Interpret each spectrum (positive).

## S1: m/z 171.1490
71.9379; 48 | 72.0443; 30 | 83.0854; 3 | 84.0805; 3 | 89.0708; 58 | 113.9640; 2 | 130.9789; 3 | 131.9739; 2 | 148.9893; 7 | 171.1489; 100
Ion C9H19N2O+, likely [M+H]+ of C9H18N2O; structure open. (p = 0.93). Eluted at 0.7 min.
Fragment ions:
72.0443: C3H6NO+ (C6H13N lost)
83.0854: C6H11+ (C3H8N2O lost)
84.0805: C5H10N+ (C4H9NO lost)
89.0708: C3H9N2O+ (C6H10 lost)
171.1489: precursor
Ranked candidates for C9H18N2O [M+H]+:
3-Cyclohexyl-1,1-dimethylurea, CN(C)C(=O)NC1CCCCC1 14%
not listed 86%

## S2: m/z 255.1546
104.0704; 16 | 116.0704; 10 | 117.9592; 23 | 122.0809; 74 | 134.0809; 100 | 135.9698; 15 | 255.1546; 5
Ion C9H23N2O6+, likely [M+H]+ of C9H22N2O6; structure open. (p = 0.95). Eluted at 0.7 min.
Fragment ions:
104.0704: C4H10NO2+
116.0704: C5H10NO2+
122.0809: C4H12NO3+
134.0809: C5H12NO3+
255.1546: precursor
Ranked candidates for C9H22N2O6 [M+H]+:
OCC(CO)(CO)NCNC(CO)(CO)CO (in silico) 21%
not listed 79%

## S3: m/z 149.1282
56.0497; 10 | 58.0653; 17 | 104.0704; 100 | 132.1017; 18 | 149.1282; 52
Ion C6H17N2O2+, likely [M+H]+ of C6H16N2O2; structure open. (p = 0.94). Eluted at 0.8 min.
Fragment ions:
56.0497: C3H6N+ (C3H11NO2 lost)
58.0653: C3H8N+ (C3H9NO2 lost)
104.0704: C4H10NO2+ (C2H7N lost)
132.1017: C6H14NO2+ (NH3 lost)
149.1282: precursor
Ranked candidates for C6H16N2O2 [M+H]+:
CC(NCCCN)C(O)O 33%
2-amino-2-[(dimethylamino)methyl]propane-1,3-diol, CN(C)CC(N)(CO)CO 11%
not listed 56%

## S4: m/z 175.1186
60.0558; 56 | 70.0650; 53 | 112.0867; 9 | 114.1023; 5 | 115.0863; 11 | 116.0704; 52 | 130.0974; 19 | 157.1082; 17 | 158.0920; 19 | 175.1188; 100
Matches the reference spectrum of Arginine. Formula C6H14N4O2, ion [M+H]+, structure N=C(N)NCCCC(N)C(=O)O. Eluted at 0.8 min.
Fragment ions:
70.0650: C4H8N+
112.0867: C5H10N3+ (CH5NO2 lost)
114.1023: C5H12N3+ (CH3NO2 lost)
115.0863: C5H11N2O+ (CH4N2O lost)
116.0704: C5H10NO2+ from *CCCC(N)C(=O)O
130.0974: C5H12N3O+ (CH3NO lost)
157.1082: C6H13N4O+ (H2O lost)
158.0920: C6H12N3O2+ (NH3 lost)
175.1188: precursor

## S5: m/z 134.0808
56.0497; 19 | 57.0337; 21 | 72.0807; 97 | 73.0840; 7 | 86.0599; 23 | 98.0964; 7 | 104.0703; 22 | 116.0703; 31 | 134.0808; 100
Ion formula C5H12NO3+; adduct and structure open. (p = 0.99). Eluted at 0.8 min.
Fragment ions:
56.0497: C3H6N+ (C2H6O3 lost)
57.0337: C3H5O+ (C2H7NO2 lost)
72.0807: C4H10N+ (CH2O3 lost)
86.0599: C4H8NO+ (CH4O2 lost)
104.0703: C4H10NO2+ (CH2O lost)
116.0703: C5H10NO2+ (H2O lost)
134.0808: precursor

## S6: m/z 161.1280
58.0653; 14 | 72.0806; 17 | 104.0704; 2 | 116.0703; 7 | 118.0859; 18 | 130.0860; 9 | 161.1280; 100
Ion formula C7H17N2O2+; adduct and structure open. (p = 0.99). Eluted at 0.9 min.
Fragment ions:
58.0653: C3H8N+
72.0806: C4H10N+ (C3H7NO2 lost)
104.0704: C4H10NO2+ (C3H7N lost)
116.0703: C5H10NO2+ (C2H7N lost)
118.0859: C5H12NO2+ (C2H5N lost)
130.0860: C6H12NO2+ (CH5N lost)
161.1280: precursor

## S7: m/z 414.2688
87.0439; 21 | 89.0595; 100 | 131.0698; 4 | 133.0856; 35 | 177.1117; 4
Ion formula C18H40NO9+; adduct and structure open. (p = 0.99). Eluted at 1.3 min.
Fragment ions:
87.0439: C4H7O2+
89.0595: C4H9O2+
131.0698: C6H11O3+
133.0856: C6H13O3+
177.1117: C8H17O4+
Ranked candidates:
C=COCCOCCOCCOCCOCCOCCOCCOCCO as [M+NH4]+ 45%
NCCOCCOCCOCCOCCOCCOCCOCCOCCO as [M+H]+ 21%
CCCC(=O)OCCOCCOCCOCCOCCOCCOCCO as [M+NH4]+ 4%
not listed 30%

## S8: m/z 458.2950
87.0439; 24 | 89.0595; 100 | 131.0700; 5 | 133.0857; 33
Ion C20H44NO10+, likely [M+NH4]+ of C20H40O10; structure open. (p = 0.92). Eluted at 1.4 min.
Fragment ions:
87.0439: C4H7O2+
89.0595: C4H9O2+
131.0700: C6H11O3+
133.0857: C6H13O3+
Ranked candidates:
1,4,7,10,13,16,19,22,25,28-decaoxacyclotriacontane, C1COCCOCCOCCOCCOCCOCCOCCOCCOCCO1 as [M+NH4]+ 15%
NCCOCCOCCOCCOCCOCCOCCOCCOCCOCCO as [M+H]+ 11%
C=COCCOCCOCCOCCOCCOCCOCCOCCOCCO as [M+NH4]+ (in silico) 8%
not listed 66%

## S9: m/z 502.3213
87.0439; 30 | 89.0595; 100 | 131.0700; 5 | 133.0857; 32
Ion formula C22H48NO11+; adduct and structure open. (p = 1.00). Eluted at 1.4 min.
Fragment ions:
87.0439: C4H7O2+
89.0595: C4H9O2+
131.0700: C6H11O3+
133.0857: C6H13O3+
Ranked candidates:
NCCOCCOCCOCCOCCOCCOCCOCCOCCOCCOCCO as [M+H]+ 14%
C=COCCOCCOCCOCCOCCOCCOCCOCCOCCOCCO as [M+NH4]+ 14%
1,4,7,10,13,16,19,22,25,28,31-undecaoxacyclotritriacontane, C1COCCOCCOCCOCCOCCOCCOCCOCCOCCOCCO1 as [M+NH4]+ 6%
CC(C)(C)OC(=O)COCCOCCOCCOCCOCCOCCOCCOCCO as [M+NH4]+ 3%
not listed 63%

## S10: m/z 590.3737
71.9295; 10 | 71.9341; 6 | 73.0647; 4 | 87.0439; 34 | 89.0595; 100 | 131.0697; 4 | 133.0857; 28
Ion C26H56NO13+, likely [M+NH4]+ of C26H52O13; structure open. (p = 0.94). Eluted at 1.4 min.
Fragment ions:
73.0647: C4H9O+
87.0439: C4H7O2+
89.0595: C4H9O2+
131.0697: C6H11O3+
133.0857: C6H13O3+
Ranked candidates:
CC(C)(C)OC(=O)COCCOCCOCCOCCOCCOCCOCCOCCOCCOCCO as [M+NH4]+ 19%
NCCOCCOCCOCCOCCOCCOCCOCCOCCOCCOCCOCCOCCO as [M+H]+ 7%
CCOCCOCCOCCOCCOCCOCCOCCOCCOCCOCCOCCC(=O)OC as [M+NH4]+ 5%
OCCOCCOCCOCCOCCOCCNCCOCCOCCOCCOCCOCCOCCO as [M+H]+ 4%
C1COCCOCCOCCOCCOCCOCCOCCOCCOCCOCCOCCOCCO1 as [M+NH4]+ 4%
not listed 61%

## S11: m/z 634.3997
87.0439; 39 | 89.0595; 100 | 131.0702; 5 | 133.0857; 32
Ion C28H60NO14+, likely [M+NH4]+ of C28H56O14; structure open. Class: Carboxylic acids and derivatives. (p = 0.97). Eluted at 1.5 min.
Fragment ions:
87.0439: C4H7O2+
89.0595: C4H9O2+
131.0702: C6H11O3+
133.0857: C6H13O3+
Ranked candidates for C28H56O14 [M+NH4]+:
CCOCCOCCOCCOCCOCCOCCOCCOCCOCCOCCOCCOCCOC(C)=O 34%
CC(C)(C)OC(=O)COCCOCCOCCOCCOCCOCCOCCOCCOCCOCCOCCO 32%
not listed 34%

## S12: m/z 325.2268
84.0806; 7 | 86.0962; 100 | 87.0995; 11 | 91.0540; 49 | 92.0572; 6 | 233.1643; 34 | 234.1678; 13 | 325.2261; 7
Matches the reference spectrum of Denatonium. Formula C21H29N2O, ion [M]+, structure CC[N+](CC)(CC(=O)Nc1c(C)cccc1C)Cc1ccccc1. Eluted at 1.9 min.
Fragment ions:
84.0806: C5H10N+
86.0962: C5H12N+
91.0540: C7H7+ benzyl/tropylium
233.1643: C14H21N2O+ (C7H8 lost)
325.2261: precursor

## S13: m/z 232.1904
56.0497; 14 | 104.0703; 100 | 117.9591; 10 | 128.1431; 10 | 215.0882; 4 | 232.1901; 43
Ion formula C12H26NO3+; adduct and structure open. (p = 0.94). Eluted at 2.5 min.
Fragment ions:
56.0497: C3H6N+
104.0703: C4H10NO2+
128.1431: C8H18N+
232.1901: precursor

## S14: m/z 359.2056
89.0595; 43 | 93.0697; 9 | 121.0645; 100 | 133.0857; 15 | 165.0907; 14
Ion C18H31O7+, likely [M+H]+ of C18H30O7; structure open. Class: Phenol ethers. (p = 1.00). Eluted at 2.6 min.
Fragment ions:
89.0595: C4H9O2+
93.0697: C7H9+
121.0645: C8H9O+
133.0857: C6H13O3+
165.0907: C10H13O2+
Ranked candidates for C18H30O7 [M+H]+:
OCCOCCOCCOCCOCCOCCOc1ccccc1 53%
not listed 47%

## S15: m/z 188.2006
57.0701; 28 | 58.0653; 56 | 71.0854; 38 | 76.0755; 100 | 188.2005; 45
Ion C11H26NO+, likely [M+H]+ of C11H25NO; structure open. (p = 1.00). Eluted at 5.4 min.
Fragment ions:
57.0701: C4H9+
58.0653: C3H8N+
71.0854: C5H11+
76.0755: C3H10NO+
188.2005: precursor

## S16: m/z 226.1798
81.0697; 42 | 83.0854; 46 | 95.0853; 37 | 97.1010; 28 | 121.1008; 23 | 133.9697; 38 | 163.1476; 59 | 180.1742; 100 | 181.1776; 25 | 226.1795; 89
Ion formula C13H24NO2+; adduct and structure open. (p = 1.00). Eluted at 6.5 min.
Fragment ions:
81.0697: C6H9+
83.0854: C6H11+
95.0853: C7H11+
97.1010: C7H13+
121.1008: C9H13+
163.1476: C12H19+ (CH5NO2 lost)
180.1742: C12H22N+ (CH2O2 lost)
226.1795: precursor
Ranked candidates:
13-amino-13-oxotridecanoic acid, NC(=O)CCCCCCCCCCCC(=O)O as [M+H-H2O]+ (in silico) 9%
azacyclotetradecane-2,14-dione, O=C1CCCCCCCCCCCC(=O)N1 as [M+H]+ 3%
12-(methylamino)-12-oxododecanoic acid, CNC(=O)CCCCCCCCCCC(=O)O as [M+H-H2O]+ 3%
not listed 85%

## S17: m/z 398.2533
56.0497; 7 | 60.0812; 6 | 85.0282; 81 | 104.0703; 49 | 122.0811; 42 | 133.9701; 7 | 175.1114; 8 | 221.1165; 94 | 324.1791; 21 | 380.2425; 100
Fragments are those of a acylcarnitine. Mass fits CAR 14:3;O2, C21H35NO6, as [M+H]+. Eluted at 7.1 min.
Fragment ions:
56.0497: C3H6N+
60.0812: C3H10N+
85.0282: C4H5O2+
104.0703: C4H10NO2+
122.0811: C4H12NO3+
175.1114: C12H15O+
221.1165: C13H17O3+
324.1791: C17H26NO5+ (C4H10O lost)
380.2425: C21H34NO5+ (H2O lost)

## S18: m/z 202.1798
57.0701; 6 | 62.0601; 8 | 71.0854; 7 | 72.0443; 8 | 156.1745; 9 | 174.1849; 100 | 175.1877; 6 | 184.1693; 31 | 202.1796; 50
Ion C11H24NO2+, likely [M+H]+ of C11H23NO2; structure open. (p = 0.99). Eluted at 7.1 min.
Fragment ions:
57.0701: C4H9+
62.0601: C2H8NO+
71.0854: C5H11+
72.0443: C3H6NO+
156.1745: C10H22N+ (CH2O2 lost)
174.1849: C10H24NO+ (CO lost)
184.1693: C11H22NO+ (H2O lost)
202.1796: precursor
Ranked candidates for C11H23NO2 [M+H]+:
CCCCCCCCN(C=O)CCO (in silico) 19%
not listed 81%

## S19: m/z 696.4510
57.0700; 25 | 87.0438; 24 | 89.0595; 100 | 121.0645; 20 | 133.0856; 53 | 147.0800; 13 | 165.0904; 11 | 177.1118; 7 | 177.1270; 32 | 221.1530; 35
Ion C34H66NO13+, likely [M+NH4]+ of C34H62O13; structure open. (p = 0.97). Eluted at 7.5 min.
Fragment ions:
57.0700: C4H9+
87.0438: C4H7O2+
89.0595: C4H9O2+
121.0645: C8H9O+
133.0856: C6H13O3+
147.0800: C10H11O+
165.0904: C10H13O2+
177.1118: C8H17O4+
177.1270: C12H17O+
221.1530: C14H21O2+
Ranked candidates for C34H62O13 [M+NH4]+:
CC(C)(C)c1ccc(OCCOCCOCCOCCOCCOCCOCCOCCOCCOCCOCCOCCO)cc1 (in silico) 19%
Cc1ccc(C(C)C)c(OCCOCCOCCOCCOCCOCCOCCOCCOCCOCCOCCOCCO)c1 4%
not listed 77%

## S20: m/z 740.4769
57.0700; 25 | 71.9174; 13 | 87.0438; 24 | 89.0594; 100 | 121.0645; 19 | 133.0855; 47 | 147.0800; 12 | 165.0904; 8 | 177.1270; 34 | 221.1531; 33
Ion C36H70NO14+, likely [M+NH4]+ of C36H66O14; structure open. (p = 0.94). Eluted at 7.5 min.
Fragment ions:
57.0700: C4H9+
87.0438: C4H7O2+
89.0594: C4H9O2+
121.0645: C8H9O+
133.0855: C6H13O3+
147.0800: C10H11O+
165.0904: C10H13O2+
177.1270: C12H17O+
221.1531: C14H21O2+
Ranked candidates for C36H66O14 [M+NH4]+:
CC(C)(C)c1ccc(OCCOCCOCCOCCOCCOCCOCCOCCOCCOCCOCCOCCOCCO)cc1 (in silico) 16%
CCCCc1ccc(OCCOCCOCCOCCOCCOCCOCCOCCOCCOCCOCCOCCOCCO)cc1 7%
not listed 77%

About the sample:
Source: Staphylococcus aureus
Instrument: Q Exactive Plus
Material: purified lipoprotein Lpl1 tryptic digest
Extract: trypsin digest in MeOH/H2O 1:1
Strain: SA113
Project: Staphylococcus aureus lipopeptides
Tags: Staphylococcus aureus, lipopeptides, septic arthritis
